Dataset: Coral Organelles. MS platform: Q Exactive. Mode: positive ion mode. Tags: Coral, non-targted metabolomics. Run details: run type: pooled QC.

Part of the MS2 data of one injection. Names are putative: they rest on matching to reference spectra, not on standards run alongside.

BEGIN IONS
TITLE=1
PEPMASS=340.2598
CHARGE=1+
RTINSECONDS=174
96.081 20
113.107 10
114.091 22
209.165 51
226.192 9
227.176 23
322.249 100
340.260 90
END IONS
Composition C18H34N3O3+; not identified further. Class: Lactams. Confidence 0.99.
Fragment ions: 96.081 = C6H10N+ | 113.107 = C6H13N2+ | 114.091 = C6H12NO+ | 209.165 = C12H21N2O+ | 226.192 = C12H24N3O+ | 227.176 = C12H23N2O2+ | 322.249 = C18H32N3O2+ | 340.260 = C18H34N3O3+ precursor

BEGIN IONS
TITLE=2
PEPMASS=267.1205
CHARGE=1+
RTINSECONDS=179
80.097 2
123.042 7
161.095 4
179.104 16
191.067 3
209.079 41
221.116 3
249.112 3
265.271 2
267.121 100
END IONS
Likely formula C12H20O5 ([M+Na]+, ion C12H20NaO5+). Confidence 0.91.
Fragment ions: 179.104 = C9H16NaO2+ | 191.067 = C9H12NaO3+ | 209.079 = C9H14NaO4+ | 267.121 = C12H20NaO5+ precursor

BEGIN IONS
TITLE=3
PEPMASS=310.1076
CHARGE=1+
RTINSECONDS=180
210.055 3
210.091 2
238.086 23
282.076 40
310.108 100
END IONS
Ion formula probably C18H16NO4+. Confidence 0.58.
Fragment ions: 210.055 = C13H8NO2+ | 210.091 = C14H12NO+ | 238.086 = C15H12NO2+ | 282.076 = C16H12NO4+ | 310.108 = C18H16NO4+ precursor

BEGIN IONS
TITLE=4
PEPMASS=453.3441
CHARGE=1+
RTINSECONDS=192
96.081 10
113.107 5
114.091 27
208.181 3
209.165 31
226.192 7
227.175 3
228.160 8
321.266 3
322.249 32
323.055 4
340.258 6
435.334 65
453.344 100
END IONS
Composition C24H45N4O4+; not identified further. Class: Lactams. Confidence 0.99.
Fragment ions: 96.081 = C6H10N+ | 113.107 = C6H13N2+ | 114.091 = C6H12NO+ | 208.181 = C12H22N3+ | 209.165 = C12H21N2O+ | 226.192 = C12H24N3O+ | 227.175 = C12H23N2O2+ | 228.160 = C12H22NO3+ | 321.266 = C18H33N4O+ | 322.249 = C18H32N3O2+ | 435.334 = C24H43N4O3+ | 453.344 = C24H45N4O4+ precursor

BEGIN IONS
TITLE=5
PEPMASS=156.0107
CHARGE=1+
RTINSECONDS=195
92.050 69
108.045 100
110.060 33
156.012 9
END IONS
Sulfanilic acid, Nc1ccc(S(=O)(=O)O)cc1; C6H7NO3S, [M+H-H2O]+. No standard was run. Class: Benzene and substituted derivatives. Confidence 0.96.
Structure candidates for C6H7NO3S [M+H-H2O]+, most likely first: Sulfanilic acid, Nc1ccc(S(=O)(=O)O)cc1 0.96 | none of these 0.04
Fragment ions: 92.050 = C6H6N+ (piece *c1ccc(N)cc1) | 108.045 = C6H6NO+ | 156.012 = C6H6NO2S+ precursor

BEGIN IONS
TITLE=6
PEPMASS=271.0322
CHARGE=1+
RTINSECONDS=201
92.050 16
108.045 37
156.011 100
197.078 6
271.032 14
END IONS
Putatively sulfamethizole (C9H10N4O2S2, [M+H]+): c1(NS(=O)(=O)c2ccc(N)cc2)nnc(C)s1. Belongs to Benzenoids > Benzene and substituted derivatives.
Fragment ions: 92.050 = C6H6N+ (piece *c1ccc(N)cc1) | 108.045 = C6H6NO+ | 156.011 = C6H6NO2S+ (piece *S(=O)(=O)c1ccc(N)cc1) | 271.032 = C9H11N4O2S2+ precursor

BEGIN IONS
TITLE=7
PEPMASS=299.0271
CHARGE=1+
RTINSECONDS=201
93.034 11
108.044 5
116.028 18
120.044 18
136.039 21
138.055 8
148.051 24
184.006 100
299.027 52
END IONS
Likely formula C10H10N4O3S2 ([M+H]+, ion C10H11N4O3S2+). Class: Benzene and substituted derivatives. Confidence 1.00.
Structure candidates for C10H10N4O3S2 [M+H]+, most likely first: Cc1nnc(NS(=O)(=O)c2ccc(NC=O)cc2)s1 (in silico) 0.22 | none of these 0.78
Fragment ions: 93.034 = C6H5O+ | 108.044 = C6H6NO+ | 116.028 = C3H6N3S+ | 120.044 = C7H6NO+ | 136.039 = C7H6NO2+ | 138.055 = C7H8NO2+ | 148.051 = C7H6N3O+ | 184.006 = C7H6NO3S+ | 299.027 = C10H11N4O3S2+ precursor

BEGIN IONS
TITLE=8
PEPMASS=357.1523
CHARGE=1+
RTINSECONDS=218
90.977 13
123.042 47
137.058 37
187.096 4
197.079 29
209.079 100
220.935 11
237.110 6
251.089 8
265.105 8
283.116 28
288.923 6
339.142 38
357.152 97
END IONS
Ion formula probably C15H26NaO8+. Confidence 0.65.
Fragment ions: 187.096 = C9H15O4+ | 197.079 = C8H14NaO4+ | 209.079 = C9H14NaO4+ | 251.089 = C11H16NaO5+ | 265.105 = C12H18NaO5+ | 283.116 = C12H20NaO6+ | 339.142 = C15H24NaO7+ | 357.152 = C15H26NaO8+ precursor

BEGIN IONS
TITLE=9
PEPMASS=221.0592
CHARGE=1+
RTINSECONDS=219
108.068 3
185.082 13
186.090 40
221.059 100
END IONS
Likely formula C10H9ClN4 ([M+H]+, ion C10H10ClN4+). Confidence 0.98.
Structure candidates for C10H9ClN4 [M+H]+, most likely first: 4-N-(6-chloropyridazin-3-yl)benzene-1,4-diamine, Nc1ccc(Nc2ccc(Cl)nn2)cc1 0.29 | 4-N-(5-chloropyrimidin-2-yl)benzene-1,4-diamine, Nc1ccc(Nc2ncc(Cl)cn2)cc1 0.04 | Nc1ccc(Nc2nccc(Cl)n2)cc1 (in silico) 0.03 | none of these 0.64
Fragment ions: 185.082 = C10H9N4+ | 186.090 = C10H10N4+• | 221.059 = C10H10ClN4+ precursor

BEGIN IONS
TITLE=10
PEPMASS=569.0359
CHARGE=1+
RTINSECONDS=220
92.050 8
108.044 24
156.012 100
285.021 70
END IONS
Composition C20H19Cl2N8O4S2+; not identified further. Class: Benzene and substituted derivatives. Confidence 1.00.
Fragment ions: 92.050 = C6H6N+ | 108.044 = C6H6NO+

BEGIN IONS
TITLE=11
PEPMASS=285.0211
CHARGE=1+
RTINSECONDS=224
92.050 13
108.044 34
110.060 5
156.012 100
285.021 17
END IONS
C10H9ClN4O2S, seen as [M+H]+. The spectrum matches Sulfachloropyridazine, Nc1ccc(S(=O)(=O)Nc2ccc(Cl)nn2)cc1 (MSI level 2). (Benzene and substituted derivatives).
Fragment ions: 92.050 = C6H6N+ (piece *c1ccc(N)cc1) | 108.044 = C6H6NO+ | 110.060 = C6H8NO+ | 156.012 = C6H6NO2S+ (piece *S(=O)(=O)c1ccc(N)cc1) | 285.021 = C10H10ClN4O2S+ precursor

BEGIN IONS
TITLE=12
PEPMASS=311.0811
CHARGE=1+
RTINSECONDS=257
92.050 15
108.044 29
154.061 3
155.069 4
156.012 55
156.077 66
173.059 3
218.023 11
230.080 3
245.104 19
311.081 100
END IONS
Level 2: Sulfadimethoxine | C12H14N4O4S | [M+H]+ | COc1cc(NS(=O)(=O)c2ccc(N)cc2)nc(OC)n1. Compound class: Benzenoids > Benzene and substituted derivatives.
Fragment ions: 92.050 = C6H6N+ (piece *c1ccc(N)cc1) | 108.044 = C6H6NO+ | 154.061 = C6H8N3O2+ (piece *Nc1cc(OC)nc(OC)n1) | 156.012 = C6H6NO2S+ (piece *S(=O)(=O)c1ccc(N)cc1) | 156.077 = C6H10N3O2+ (piece *Nc1cc(OC)nc(OC)n1) | 218.023 = C6H8N3O4S+ (piece *S(=O)(=O)Nc1cc(OC)nc(OC)n1) | 245.104 = C12H13N4O2+ | 311.081 = C12H15N4O4S+ precursor

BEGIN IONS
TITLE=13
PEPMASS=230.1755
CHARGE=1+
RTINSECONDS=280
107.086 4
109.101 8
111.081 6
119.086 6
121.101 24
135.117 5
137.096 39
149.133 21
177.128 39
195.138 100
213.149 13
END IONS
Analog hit: 2-((1S)-1-Hydroxypentyl)-4-methoxy-2,3-dihydropyran-6-one | CCCCC(O)C1CC(OC)=CC(=O)O1 | [M+NH4]+ | delta -1.9793 | +CH2 -O. That gives C12H20O3 ([M+NH4]+). The link is tentative.
Fragment ions: 107.086 = C8H11+ | 109.101 = C8H13+ | 111.081 = C7H11O+ | 119.086 = C9H11+ | 121.101 = C9H13+ | 135.117 = C10H15+ | 137.096 = C9H13O+ | 149.133 = C11H17+ | 177.128 = C12H17O+ | 195.138 = C12H19O2+ | 213.149 = C12H21O3+

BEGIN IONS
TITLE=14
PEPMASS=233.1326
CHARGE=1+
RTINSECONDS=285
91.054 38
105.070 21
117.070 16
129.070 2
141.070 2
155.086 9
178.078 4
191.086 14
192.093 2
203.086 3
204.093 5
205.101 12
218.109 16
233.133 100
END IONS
Composition C18H17+; not identified further. Confidence 1.00.
Fragment ions: 91.054 = C7H7+ | 105.070 = C8H9+ | 117.070 = C9H9+ | 129.070 = C10H9+ | 141.070 = C11H9+ | 155.086 = C12H11+ | 178.078 = C14H10+• | 191.086 = C15H11+ | 203.086 = C16H11+ | 204.093 = C16H12+• | 205.101 = C16H13+ | 218.109 = C17H14+• | 233.133 = C18H17+ precursor

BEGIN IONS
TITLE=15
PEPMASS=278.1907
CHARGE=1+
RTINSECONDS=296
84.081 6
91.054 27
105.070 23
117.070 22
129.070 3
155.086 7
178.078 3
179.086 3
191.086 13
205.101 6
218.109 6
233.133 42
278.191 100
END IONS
Putatively Amitriptyline (C20H23N, [M+H]+): CN(C)CCC=C1c2ccccc2CCc2ccccc21 Isomers are not excluded. (Benzenoids / Dibenzocycloheptenes).
Fragment ions: 84.081 = C5H10N+ | 91.054 = C7H7+ benzyl/tropylium | 105.070 = C8H9+ | 117.070 = C9H9+ | 129.070 = C10H9+ | 155.086 = C12H11+ | 179.086 = C14H11+ | 191.086 = C15H11+ | 205.101 = C16H13+ (piece *C=C1c2ccccc2CCc2ccccc21) | 218.109 = C17H14+• | 233.133 = C18H17+ | 278.191 = C20H24N+ precursor

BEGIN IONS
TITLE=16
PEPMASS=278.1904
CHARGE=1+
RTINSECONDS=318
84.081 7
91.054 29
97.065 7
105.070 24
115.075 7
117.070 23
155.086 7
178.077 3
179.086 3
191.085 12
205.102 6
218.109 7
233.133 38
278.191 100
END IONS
[M+H]+ of Amitriptyline (C20H23N); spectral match. CN(C)CCC=C1c2ccccc2CCc2ccccc21. Class: Dibenzocycloheptenes.
Fragment ions: 84.081 = C5H10N+ | 91.054 = C7H7+ benzyl/tropylium | 105.070 = C8H9+ | 117.070 = C9H9+ | 155.086 = C12H11+ | 179.086 = C14H11+ | 191.085 = C15H11+ | 205.102 = C16H13+ (piece *C=C1c2ccccc2CCc2ccccc21) | 218.109 = C17H14+• | 233.133 = C18H17+ | 278.191 = C20H24N+ precursor

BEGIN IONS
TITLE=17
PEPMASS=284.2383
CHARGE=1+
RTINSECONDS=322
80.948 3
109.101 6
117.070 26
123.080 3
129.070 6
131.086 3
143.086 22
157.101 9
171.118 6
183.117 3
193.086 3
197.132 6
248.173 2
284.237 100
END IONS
Composition C20H30N+; not identified further. Confidence 1.00.
Fragment ions: 109.101 = C8H13+ | 117.070 = C9H9+ | 129.070 = C10H9+ | 131.086 = C10H11+ | 143.086 = C11H11+ | 157.101 = C12H13+ | 171.118 = C13H15+ | 183.117 = C14H15+ | 197.132 = C15H17+ | 284.237 = C20H30N+ precursor

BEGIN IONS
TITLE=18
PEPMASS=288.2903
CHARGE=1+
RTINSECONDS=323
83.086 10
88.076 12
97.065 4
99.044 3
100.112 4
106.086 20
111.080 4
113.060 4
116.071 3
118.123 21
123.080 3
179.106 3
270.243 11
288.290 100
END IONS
Composition C17H38NO2+; not identified further. Confidence 1.00.
Fragment ions: 83.086 = C6H11+ | 97.065 = C6H9O+ | 111.080 = C7H11O+ | 288.290 = C17H38NO2+ precursor

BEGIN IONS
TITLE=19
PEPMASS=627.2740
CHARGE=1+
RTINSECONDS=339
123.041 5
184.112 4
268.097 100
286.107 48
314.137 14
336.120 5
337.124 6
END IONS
Composition C36H39N2O8+; not identified further. Class: Coumarins and derivatives. Confidence 0.99.
Structure candidates for C18H19NO4 [2M+H]+, most likely first: Coumarin 314, CCOC(=O)c1cc2cc3c4c(c2oc1=O)CCCN4CCC3 0.30 | none of these 0.70
Fragment ions: 184.112 = C13H14N+ | 268.097 = C16H14NO3+ | 286.107 = C16H16NO4+ | 314.137 = C15H22O7+•

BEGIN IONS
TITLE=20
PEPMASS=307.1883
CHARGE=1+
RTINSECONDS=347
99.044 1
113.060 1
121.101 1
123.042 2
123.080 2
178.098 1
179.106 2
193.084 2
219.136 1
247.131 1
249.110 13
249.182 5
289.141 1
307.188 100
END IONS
Composition C16H28NaO4+; not identified further. Another ion of the same compound would help confirm this. Confidence 0.97.
Fragment ions: 99.044 = C5H7O2+ | 113.060 = C6H9O2+ | 121.101 = C9H13+ | 179.106 = C11H15O2+ | 219.136 = C12H20NaO2+ | 247.131 = C13H20NaO3+ | 249.110 = C12H18NaO4+ | 249.182 = C14H26NaO2+ | 307.188 = C16H28NaO4+ precursor

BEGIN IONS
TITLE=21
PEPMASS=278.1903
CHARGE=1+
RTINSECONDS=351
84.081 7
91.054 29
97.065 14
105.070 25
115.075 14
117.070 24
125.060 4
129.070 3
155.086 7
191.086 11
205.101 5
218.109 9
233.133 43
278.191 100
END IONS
Composition C20H24N+; not identified further. Class: Dibenzocycloheptenes. Confidence 1.00.
Fragment ions: 84.081 = C5H10N+ | 91.054 = C7H7+ | 105.070 = C8H9+ | 117.070 = C9H9+ | 129.070 = C10H9+ | 155.086 = C12H11+ | 191.086 = C15H11+ | 205.101 = C16H13+ | 218.109 = C17H14+• | 233.133 = C18H17+ | 278.191 = C20H24N+ precursor

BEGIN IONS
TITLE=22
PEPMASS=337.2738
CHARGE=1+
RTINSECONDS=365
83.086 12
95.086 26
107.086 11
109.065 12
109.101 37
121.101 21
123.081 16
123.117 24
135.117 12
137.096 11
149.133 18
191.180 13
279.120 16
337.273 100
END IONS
Composition C21H37O3+; not identified further. Confidence 0.98.
Fragment ions: 83.086 = C6H11+ | 95.086 = C7H11+ | 107.086 = C8H11+ | 109.065 = C7H9O+ | 109.101 = C8H13+ | 121.101 = C9H13+ | 123.117 = C9H15+ | 135.117 = C10H15+ | 137.096 = C9H13O+ | 149.133 = C11H17+ | 191.180 = C14H23+ | 337.273 = C21H37O3+ precursor

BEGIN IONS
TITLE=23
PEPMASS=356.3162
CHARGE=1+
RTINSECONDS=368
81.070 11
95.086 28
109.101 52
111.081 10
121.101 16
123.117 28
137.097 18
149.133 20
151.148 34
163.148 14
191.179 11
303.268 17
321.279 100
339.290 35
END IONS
Likely formula C21H38O3 ([M+NH4]+, ion C21H42NO3+). Confidence 0.98.
Fragment ions: 81.070 = C6H9+ | 95.086 = C7H11+ | 109.101 = C8H13+ | 111.081 = C7H11O+ | 121.101 = C9H13+ | 123.117 = C9H15+ | 137.097 = C9H13O+ | 149.133 = C11H17+ | 151.148 = C11H19+ | 163.148 = C12H19+ | 191.179 = C14H23+ | 303.268 = C21H35O+ | 321.279 = C21H37O2+ | 339.290 = C21H39O3+

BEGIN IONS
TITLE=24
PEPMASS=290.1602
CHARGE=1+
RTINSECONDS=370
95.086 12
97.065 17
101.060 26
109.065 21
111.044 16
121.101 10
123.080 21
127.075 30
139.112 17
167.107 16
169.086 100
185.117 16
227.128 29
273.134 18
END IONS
Composition C13H24NO6+; not identified further. Confidence 0.95.
Fragment ions: 95.086 = C7H11+ | 97.065 = C6H9O+ | 101.060 = C5H9O2+ | 109.065 = C7H9O+ | 111.044 = C6H7O2+ | 121.101 = C9H13+ | 127.075 = C7H11O2+ | 139.112 = C9H15O+ | 167.107 = C10H15O2+ | 169.086 = C9H13O3+ | 185.117 = C10H17O3+ | 227.128 = C12H19O4+ | 273.134 = C13H21O6+

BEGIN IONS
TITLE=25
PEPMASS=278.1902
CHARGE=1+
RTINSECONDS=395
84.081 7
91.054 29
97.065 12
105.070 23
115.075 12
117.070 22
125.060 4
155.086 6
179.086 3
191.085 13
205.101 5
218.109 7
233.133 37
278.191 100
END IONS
Composition C20H24N+; not identified further. Class: Dibenzocycloheptenes. Confidence 1.00.
Fragment ions: 84.081 = C5H10N+ | 91.054 = C7H7+ | 105.070 = C8H9+ | 117.070 = C9H9+ | 155.086 = C12H11+ | 179.086 = C14H11+ | 191.085 = C15H11+ | 205.101 = C16H13+ | 218.109 = C17H14+• | 233.133 = C18H17+ | 278.191 = C20H24N+ precursor

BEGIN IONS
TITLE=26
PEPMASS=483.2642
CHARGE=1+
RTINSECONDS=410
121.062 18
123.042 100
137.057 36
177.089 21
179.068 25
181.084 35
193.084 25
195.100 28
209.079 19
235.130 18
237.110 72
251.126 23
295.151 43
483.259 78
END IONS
Unknown.

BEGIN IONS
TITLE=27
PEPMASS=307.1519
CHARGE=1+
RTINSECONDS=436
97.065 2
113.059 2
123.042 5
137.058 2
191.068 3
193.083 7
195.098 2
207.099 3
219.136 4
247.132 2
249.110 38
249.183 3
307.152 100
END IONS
Likely formula C15H24O5 ([M+Na]+, ion C15H24NaO5+). Confidence 0.91.
Fragment ions: 97.065 = C6H9O+ | 113.059 = C6H9O2+ | 191.068 = C9H12NaO3+ | 207.099 = C10H16NaO3+ | 219.136 = C12H20NaO2+ | 247.132 = C13H20NaO3+ | 249.110 = C12H18NaO4+ | 307.152 = C15H24NaO5+ precursor

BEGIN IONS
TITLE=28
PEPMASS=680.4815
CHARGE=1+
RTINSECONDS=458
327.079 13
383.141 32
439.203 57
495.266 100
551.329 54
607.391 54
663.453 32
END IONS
[M+NH4]+ of C42H63O4P: Tris(2,4-di-tert-butylphenyl)phosphate, CC(C)(C)c1ccc(OP(=O)(Oc2ccc(C(C)(C)C)cc2C(C)(C)C)Oc2ccc(C(C)(C)C)cc2C(C)(C)C)c(C(C)(C)C)c1, or an isomer much like it. Class: Organic phosphoric acids and derivatives. Confidence 0.92.
Structure candidates for C42H63O4P [M+NH4]+, most likely first: Tris(2,4-di-tert-butylphenyl)phosphate, CC(C)(C)c1ccc(OP(=O)(Oc2ccc(C(C)(C)C)cc2C(C)(C)C)Oc2ccc(C(C)(C)C)cc2C(C)(C)C)c(C(C)(C)C)c1 0.48 | none of these 0.52
Fragment ions: 327.079 = C18H16O4P+ | 383.141 = C22H24O4P+ | 439.203 = C26H32O4P+ | 495.266 = C30H40O4P+ | 551.329 = C34H48O4P+ | 607.391 = C38H56O4P+ | 663.453 = C42H64O4P+
